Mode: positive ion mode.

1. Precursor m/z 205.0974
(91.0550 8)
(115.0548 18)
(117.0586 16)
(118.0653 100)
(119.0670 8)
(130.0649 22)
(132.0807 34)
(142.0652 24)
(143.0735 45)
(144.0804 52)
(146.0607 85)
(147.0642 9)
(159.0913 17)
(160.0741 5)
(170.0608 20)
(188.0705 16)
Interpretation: Putatively Tryptophan (C11H12N2O2, [M+H]+): NC(Cc1c[nH]c2ccccc12)C(=O)O. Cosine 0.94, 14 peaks. Observed at 1.0 min.
Fragment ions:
- 91.0550 C7H7+
- 115.0548 C9H7+
- 118.0653 C8H8N+ (*c1c[nH]c2ccccc12)
- 130.0649 C9H8N+ indolylmethyl (quinolinium)
- 132.0807 C9H10N+ (*Cc1c[nH]c2ccccc12)
- 142.0652 C10H8N+
- 143.0735 C10H9N+•
- 144.0804 C10H10N+
- 146.0607 C9H8NO+
- 159.0913 C10H11N2+ tryptophan immonium
- 170.0608 C11H8NO+
- 188.0705 C11H10NO2+

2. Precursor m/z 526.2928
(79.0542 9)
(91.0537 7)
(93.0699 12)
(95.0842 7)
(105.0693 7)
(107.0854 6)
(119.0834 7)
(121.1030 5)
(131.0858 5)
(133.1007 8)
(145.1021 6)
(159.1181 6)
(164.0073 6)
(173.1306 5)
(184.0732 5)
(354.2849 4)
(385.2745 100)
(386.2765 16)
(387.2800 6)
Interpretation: Composition C27H45NO7P+; not identified further. (p = 1.00). Observed at 6.2 min.
Fragment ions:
- 79.0542 C6H7+
- 91.0537 C7H7+
- 93.0699 C7H9+
- 105.0693 C8H9+
- 107.0854 C8H11+
- 131.0858 C10H11+
- 133.1007 C10H13+
- 145.1021 C11H13+
- 184.0732 C5H15NO4P+
- 385.2745 C25H37O3+

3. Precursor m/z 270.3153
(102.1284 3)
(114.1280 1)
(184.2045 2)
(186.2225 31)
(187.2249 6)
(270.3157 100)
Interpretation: Composition C18H40N+; not identified further. May be an in-source fragment. (p = 1.00). Observed at 6.2 min.
Fragment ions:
- 102.1284 C6H16N+
- 114.1280 C7H16N+
- 186.2225 C12H28N+
- 270.3157 C18H40N+ precursor

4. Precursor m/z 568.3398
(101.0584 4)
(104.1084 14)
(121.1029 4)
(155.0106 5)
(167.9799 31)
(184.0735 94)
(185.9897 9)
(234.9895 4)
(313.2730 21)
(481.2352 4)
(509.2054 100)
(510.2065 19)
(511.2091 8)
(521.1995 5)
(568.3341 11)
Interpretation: LPC 22:6, C30H50NO7P, [M+H]+; lysophosphatidylcholine by its class-specific fragments. Observed at 6.2 min.
Fragment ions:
- 155.0106 C3H8O5P+
- 184.0735 C5H15NO4P+
- 313.2730 C19H37O3+
- 481.2352 C25H38O7P+
- 568.3341 C30H51NO7P+ precursor

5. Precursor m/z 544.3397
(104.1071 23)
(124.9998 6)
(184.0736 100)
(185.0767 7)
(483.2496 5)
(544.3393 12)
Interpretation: lysophosphatidylcholine; LPC 20:4; C28H50NO7P; [M+H]+. Double-bond position and branching are not determined. Observed at 6.3 min.
Fragment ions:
- 104.1071 C5H14NO+
- 124.9998 C2H6O4P+
- 184.0736 C5H15NO4P+
- 544.3393 C28H51NO7P+ precursor

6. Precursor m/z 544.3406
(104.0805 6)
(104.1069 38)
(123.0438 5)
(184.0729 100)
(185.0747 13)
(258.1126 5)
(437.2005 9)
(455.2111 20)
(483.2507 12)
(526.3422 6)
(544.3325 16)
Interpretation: Lipid: LPC 20:4 (C28H50NO7P, [M+H]+). Observed at 6.3 min.
Fragment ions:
- 104.1069 C5H14NO+
- 123.0438 C7H7O2+
- 184.0729 C5H15NO4P+
- 258.1126 C15H16NO3+

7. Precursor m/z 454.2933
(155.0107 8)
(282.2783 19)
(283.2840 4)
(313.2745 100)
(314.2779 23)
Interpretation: Level 3: LPE 16:0 | C21H44NO7P | [M+H]+. Observed at 6.4 min.
Fragment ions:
- 155.0107 C3H8O5P+
- 313.2745 C19H37O3+

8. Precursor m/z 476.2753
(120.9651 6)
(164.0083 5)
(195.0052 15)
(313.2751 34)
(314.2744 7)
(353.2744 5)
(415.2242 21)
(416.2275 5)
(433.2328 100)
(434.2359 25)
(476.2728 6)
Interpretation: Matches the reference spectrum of LPE 16:0: C21H44NO7P, ion [M+Na]+. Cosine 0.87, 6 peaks. Observed at 6.4 min.
Fragment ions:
- 164.0083 C2H8NNaO4P+
- 433.2328 C19H39NaO7P+
- 476.2728 C21H44NNaO7P+ precursor

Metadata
Species: Mus musculus
MS platform: maXis
Preparation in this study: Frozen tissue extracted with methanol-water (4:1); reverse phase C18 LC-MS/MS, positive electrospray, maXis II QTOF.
Sample: treatment: gavage of labeled Phe-CA; sex: male; medium: normal chow; extract: methanol-water (4:1); material: liver; latitude and longitude as deposited: 32.88 N, 117.23 W; method: C18 reverse phase, ESI positive, maXis II
Data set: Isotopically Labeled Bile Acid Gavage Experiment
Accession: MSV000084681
